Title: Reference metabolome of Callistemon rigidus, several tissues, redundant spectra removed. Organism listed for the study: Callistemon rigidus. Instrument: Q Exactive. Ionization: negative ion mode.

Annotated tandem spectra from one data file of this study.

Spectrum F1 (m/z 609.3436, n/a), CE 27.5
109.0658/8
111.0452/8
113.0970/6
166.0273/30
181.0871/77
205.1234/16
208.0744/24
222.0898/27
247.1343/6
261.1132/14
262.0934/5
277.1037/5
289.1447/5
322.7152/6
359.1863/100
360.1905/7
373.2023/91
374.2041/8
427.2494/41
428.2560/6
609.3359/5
Likely formula C36H50O8 ([M-H]-, ion C36H49O8-). Likely class: Benzene and substituted derivatives.

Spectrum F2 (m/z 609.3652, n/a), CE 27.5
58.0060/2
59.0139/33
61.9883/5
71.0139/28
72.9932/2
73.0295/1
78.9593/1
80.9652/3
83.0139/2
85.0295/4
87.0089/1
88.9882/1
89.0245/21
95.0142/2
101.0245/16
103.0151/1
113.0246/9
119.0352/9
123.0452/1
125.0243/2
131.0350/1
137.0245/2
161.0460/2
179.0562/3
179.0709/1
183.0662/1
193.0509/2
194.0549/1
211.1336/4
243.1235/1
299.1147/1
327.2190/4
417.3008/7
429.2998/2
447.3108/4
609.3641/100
Ion formula C33H53O10-; adduct and structure open. Likely class: Steroids and steroid derivatives.

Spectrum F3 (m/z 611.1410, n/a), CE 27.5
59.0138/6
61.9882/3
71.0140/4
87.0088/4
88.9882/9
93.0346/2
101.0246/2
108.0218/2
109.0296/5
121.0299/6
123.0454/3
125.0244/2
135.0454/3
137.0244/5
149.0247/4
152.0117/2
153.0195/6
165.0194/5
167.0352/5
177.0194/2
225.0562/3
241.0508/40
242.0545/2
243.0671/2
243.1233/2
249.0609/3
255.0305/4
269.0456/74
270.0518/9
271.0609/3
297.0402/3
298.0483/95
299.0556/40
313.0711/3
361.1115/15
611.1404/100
Likely formula C30H28O14 ([M-H]-, ion C30H27O14-).

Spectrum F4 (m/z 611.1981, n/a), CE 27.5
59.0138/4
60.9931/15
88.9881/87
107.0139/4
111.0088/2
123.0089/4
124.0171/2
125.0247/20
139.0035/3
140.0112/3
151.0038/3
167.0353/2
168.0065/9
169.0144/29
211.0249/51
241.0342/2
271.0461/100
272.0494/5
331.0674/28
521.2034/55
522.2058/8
Ion formula C28H35O15-; adduct and structure open.

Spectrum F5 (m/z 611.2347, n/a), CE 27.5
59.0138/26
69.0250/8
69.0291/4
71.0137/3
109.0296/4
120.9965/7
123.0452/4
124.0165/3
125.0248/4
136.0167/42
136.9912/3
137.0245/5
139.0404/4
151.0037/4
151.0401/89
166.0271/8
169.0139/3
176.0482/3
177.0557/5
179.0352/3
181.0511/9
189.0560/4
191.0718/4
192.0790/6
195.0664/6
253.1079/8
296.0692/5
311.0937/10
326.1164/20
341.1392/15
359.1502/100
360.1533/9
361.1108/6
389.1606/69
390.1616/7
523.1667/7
Main product ions: 389.1606 C21H25O7-, 359.1502 C20H23O6-, 151.0401 C8H7O3-. Likely formula C27H36O12 ([M+CH3COO]-, ion C29H39O14-).

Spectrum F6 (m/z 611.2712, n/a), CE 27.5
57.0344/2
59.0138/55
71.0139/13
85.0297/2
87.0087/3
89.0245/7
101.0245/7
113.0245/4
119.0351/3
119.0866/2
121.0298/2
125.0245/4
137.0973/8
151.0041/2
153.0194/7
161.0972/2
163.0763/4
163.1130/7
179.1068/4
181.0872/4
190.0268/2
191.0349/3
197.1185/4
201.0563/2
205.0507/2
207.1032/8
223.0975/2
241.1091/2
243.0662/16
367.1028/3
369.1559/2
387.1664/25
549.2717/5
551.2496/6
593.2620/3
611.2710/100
Fragment formulas: 387.1664 C18H27O9-, 243.0662 C14H11O4-, 207.1032 C12H15O3-, 137.0973 C9H13O-, 71.0139 C3H3O2-, 59.0138 C2H3O2-. Ion formula C30H43O13-; adduct and structure open.

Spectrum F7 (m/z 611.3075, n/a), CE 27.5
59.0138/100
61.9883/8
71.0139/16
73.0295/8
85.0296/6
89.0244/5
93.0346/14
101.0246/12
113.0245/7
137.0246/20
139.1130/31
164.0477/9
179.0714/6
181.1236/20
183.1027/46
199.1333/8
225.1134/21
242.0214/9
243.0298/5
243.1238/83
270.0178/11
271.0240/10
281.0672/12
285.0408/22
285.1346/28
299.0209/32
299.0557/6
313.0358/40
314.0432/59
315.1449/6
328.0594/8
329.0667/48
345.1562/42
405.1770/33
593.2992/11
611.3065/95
Ion C31H47O12-; neutral C31H48O12, RDBE 8; structure open.

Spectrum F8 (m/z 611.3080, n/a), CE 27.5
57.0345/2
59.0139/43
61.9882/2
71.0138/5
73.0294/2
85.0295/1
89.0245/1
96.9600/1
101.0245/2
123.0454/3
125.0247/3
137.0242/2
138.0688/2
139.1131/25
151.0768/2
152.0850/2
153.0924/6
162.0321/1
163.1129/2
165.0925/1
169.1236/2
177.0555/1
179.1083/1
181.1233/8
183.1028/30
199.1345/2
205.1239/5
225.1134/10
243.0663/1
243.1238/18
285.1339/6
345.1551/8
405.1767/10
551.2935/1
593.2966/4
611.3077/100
Fragment formulas: 243.1238 C12H19O5-, 183.1028 C10H15O3-, 139.1131 C9H15O-, 59.0139 C2H3O2-. Best formula C31H48O12 as [M-H]-; not identified further.

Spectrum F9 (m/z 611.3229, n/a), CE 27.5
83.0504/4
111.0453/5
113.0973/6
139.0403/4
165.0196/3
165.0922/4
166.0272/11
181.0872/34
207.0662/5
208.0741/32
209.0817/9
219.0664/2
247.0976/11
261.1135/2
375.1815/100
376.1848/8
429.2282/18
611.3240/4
Level 4: C35H48O9 | [M-H]-.

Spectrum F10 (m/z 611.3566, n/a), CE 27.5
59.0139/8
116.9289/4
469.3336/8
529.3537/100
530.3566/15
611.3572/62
Unassigned.

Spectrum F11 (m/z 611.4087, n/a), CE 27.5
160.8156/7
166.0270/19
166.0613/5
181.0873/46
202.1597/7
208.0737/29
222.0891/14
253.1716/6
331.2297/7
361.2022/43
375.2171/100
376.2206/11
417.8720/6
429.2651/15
No confident match or formula.

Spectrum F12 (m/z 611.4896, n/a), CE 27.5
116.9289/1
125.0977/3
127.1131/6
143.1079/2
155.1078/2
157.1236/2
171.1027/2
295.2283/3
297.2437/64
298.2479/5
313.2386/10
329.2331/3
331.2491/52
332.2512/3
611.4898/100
Best ion formula, uncertain: C36H67O7-. Likely class: Fatty Acyls.

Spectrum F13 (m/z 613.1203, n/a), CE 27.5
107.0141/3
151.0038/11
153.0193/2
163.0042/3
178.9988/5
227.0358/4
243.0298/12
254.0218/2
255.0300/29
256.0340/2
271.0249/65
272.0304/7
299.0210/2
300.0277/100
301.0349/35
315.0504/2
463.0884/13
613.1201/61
Main product ions: 463.0884 C21H19O12-, 301.0349 C15H9O7-. Likely formula C29H26O15 ([M-H]-, ion C29H25O15-). Likely class: Flavonoids.
Possible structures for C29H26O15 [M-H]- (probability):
0.08 COc1cc(C(=O)OCC2OC(Oc3c(-c4ccc(O)c(O)c4)oc4cc(O)cc(O)c4c3=O)C(O)C(O)C2O)ccc1O (in silico)
0.03 COc1cc(C(=O)OC2C(Oc3c(-c4ccc(O)c(O)c4)oc4cc(O)cc(O)c4c3=O)OC(CO)C(O)C2O)ccc1O (in silico)
0.89 not listed

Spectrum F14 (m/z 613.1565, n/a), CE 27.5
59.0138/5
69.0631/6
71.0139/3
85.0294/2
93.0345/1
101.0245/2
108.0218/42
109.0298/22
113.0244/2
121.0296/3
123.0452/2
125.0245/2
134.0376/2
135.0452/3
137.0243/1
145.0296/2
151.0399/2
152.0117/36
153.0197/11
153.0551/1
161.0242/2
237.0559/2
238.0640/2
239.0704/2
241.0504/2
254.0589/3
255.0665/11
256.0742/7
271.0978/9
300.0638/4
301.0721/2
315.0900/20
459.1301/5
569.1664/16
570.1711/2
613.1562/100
Likely formula C30H30O14 ([M-H]-, ion C30H29O14-).

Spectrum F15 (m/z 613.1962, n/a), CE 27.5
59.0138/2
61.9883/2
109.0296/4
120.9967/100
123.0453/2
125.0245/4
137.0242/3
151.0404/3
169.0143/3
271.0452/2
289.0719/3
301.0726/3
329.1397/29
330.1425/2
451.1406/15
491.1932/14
No annotation.

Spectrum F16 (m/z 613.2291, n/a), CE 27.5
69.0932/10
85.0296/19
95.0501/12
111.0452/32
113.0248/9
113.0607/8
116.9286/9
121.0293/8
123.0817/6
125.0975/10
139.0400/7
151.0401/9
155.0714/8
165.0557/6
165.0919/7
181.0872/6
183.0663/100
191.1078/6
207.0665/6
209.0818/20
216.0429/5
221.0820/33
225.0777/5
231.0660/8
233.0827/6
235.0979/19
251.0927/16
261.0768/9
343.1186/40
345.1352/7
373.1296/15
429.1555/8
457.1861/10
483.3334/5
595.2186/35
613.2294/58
Fragments: 343.1186 C19H19O6-, 183.0663 C9H11O4-. Best ion formula, uncertain: C32H37O12-.

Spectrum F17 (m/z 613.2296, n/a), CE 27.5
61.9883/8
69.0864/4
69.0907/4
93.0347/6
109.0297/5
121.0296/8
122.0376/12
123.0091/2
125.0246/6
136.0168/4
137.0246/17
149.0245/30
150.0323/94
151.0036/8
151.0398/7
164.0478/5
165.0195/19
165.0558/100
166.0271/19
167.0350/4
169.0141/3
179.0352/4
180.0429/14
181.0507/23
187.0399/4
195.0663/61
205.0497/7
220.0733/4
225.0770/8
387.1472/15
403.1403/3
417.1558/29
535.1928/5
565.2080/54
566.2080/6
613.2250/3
Ion formula C32H37O12-; adduct and structure open. Likely class: Furanoid lignans.

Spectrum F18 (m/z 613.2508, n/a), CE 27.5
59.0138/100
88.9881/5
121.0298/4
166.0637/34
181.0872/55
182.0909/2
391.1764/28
No annotation.
